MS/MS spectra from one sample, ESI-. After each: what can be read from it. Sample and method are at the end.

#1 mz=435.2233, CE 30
419.118[51]
393.741[28]
255.233[100] [C16H31O2-]
61.988[28]
59.014[81] [C2H3O2-]
ID: Composition C20H35O10-; not identified further. Another ion of the same compound would help confirm this. Eluted at 4.8 min.

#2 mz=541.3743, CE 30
442.879[16]
295.810[16]
199.171[100] [C12H23O2-]
165.979[15]
131.072[26] [C6H11O3-]
113.061[33] [C6H9O2-]
59.014[26] [C2H3O2-]
ID: The ion is best explained as C30H53O8-. Eluted at 4.1 min.

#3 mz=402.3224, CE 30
342.300[45] [C20H40NO3- loss of C2H4O2]
250.806[11]
229.803[13]
100.881[13]
59.014[100] [C2H3O2-]
ID: Composition C22H44NO5-; not identified further. Eluted at 4.1 min.

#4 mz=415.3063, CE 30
87.009[2]
59.014[100] [C2H3O2-]
ID: Composition C23H43O6-; not identified further. Eluted at 4.3 min.

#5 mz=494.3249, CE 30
494.326[14] [C24H49NO7P- precursor]
435.151[6]
298.285[6]
297.280[100] [C19H37O2-]
196.037[11] [C5H11NO5P-]
61.988[3]
59.014[3]
ID: Fragments are those of a lysophosphatidylethanolamine. Mass fits LPE 19:0, C24H50NO7P, as [M-H]-. Branching and the place of the chain on the backbone are not determined. Eluted at 4.6 min.

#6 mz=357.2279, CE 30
143.071[61] [C7H11O3-]
90.993[47]
87.009[79] [C3H3O3-]
84.928[51]
59.014[100] [C2H3O2-]
ID: Composition C19H33O6-; not identified further. Eluted at 4.7 min.

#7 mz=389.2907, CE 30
59.014[100] [C2H3O2-]
ID: Composition C21H41O6-; not identified further. Eluted at 4.2 min.

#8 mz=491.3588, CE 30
477.217[9]
369.302[9] [C22H41O4-]
283.264[19] [C18H35O2-]
175.039[8]
171.160[8]
99.045[8] [C5H7O2-]
97.066[12] [C6H9O-]
87.009[11] [C3H3O3-]
61.988[17]
59.014[100] [C2H3O2-]
57.035[8] [C3H5O-]
ID: Formula only (level 4): ion C26H51O8-; adduct uncertain. Eluted at 5.0 min.

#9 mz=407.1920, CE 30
317.275[99]
192.168[75]
59.014[100] [C2H3O2-]
57.035[82] [C3H5O-]
ID: Composition C18H31O10-; not identified further. Eluted at 4.2 min.

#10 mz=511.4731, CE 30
256.237[3]
255.233[100] [C16H31O2-]
61.988[3]
ID: Composition C32H63O4-; not identified further. Eluted at 4.8 min.

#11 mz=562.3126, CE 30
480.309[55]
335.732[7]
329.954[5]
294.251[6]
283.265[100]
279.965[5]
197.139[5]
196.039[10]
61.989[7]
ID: Unknown. Eluted at 4.1 min.

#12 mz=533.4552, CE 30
533.456[27] [C32H62NaO4- precursor]
451.488[4]
256.237[4]
255.233[100] [C16H31O2-]
97.066[6] [C6H9O-]
62.984[3]
61.988[10]
59.014[9] [C2H3O2-]
57.035[5] [C3H5O-]
ID: Composition C32H62NaO4-; not identified further. Another ion of the same compound would help confirm this. Eluted at 4.9 min.

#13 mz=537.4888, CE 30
530.004[8]
349.073[7]
282.252[7]
281.249[100] [C18H33O2-]
255.233[52] [C16H31O2-]
78.910[8]
61.989[14]
ID: Composition C34H65O4-; not identified further. Class: Fatty Acyls. Eluted at 5.0 min.

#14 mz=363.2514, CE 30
363.252[11] [C20H36NaO4- precursor]
282.254[3]
281.249[100] [C18H33O2- loss of C2H3NaO2]
59.014[10] [C2H3O2-]
ID: Composition C20H36NaO4-; not identified further. Another ion of the same compound would help confirm this. Eluted at 4.9 min.

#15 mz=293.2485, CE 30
293.249[100] [C19H33O2- precursor]
249.186[3] [C16H25O2- loss of C3H8]
193.160[4] [C13H21O-]
184.943[2]
63.037[2]
ID: Composition C19H33O2-; not identified further. Eluted at 4.7 min.

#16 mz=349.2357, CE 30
349.236[16] [C19H34NaO4- precursor]
267.233[100] [C17H31O2- loss of C2H3NaO2]
267.195[4]
59.014[11] [C2H3O2-]
ID: Composition C19H34NaO4-; not identified further. Another ion of the same compound would help confirm this. Eluted at 4.6 min.

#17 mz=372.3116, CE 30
293.188[23]
272.049[23]
226.079[24]
105.938[23]
59.014[100] [C2H3O2-]
ID: Composition C21H42NO4-; not identified further. Eluted at 4.2 min.

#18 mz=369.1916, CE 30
256.048[68]
96.094[58]
59.014[100] [C2H3O2-]
ID: Composition C19H29O7-; not identified further. Another ion of the same compound would help confirm this. Eluted at 4.3 min.

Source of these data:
MS platform: Thermo Orbitrap ID-X Tribrid
Sample metadata: run type: pooled QC; method: negative mode lipidomics, C18; chromatography: Reversed phase; Thermo Accucore Vanquish C18+ UHPLC (100 x 2.1mm, 1.5um); material: Worms
Project: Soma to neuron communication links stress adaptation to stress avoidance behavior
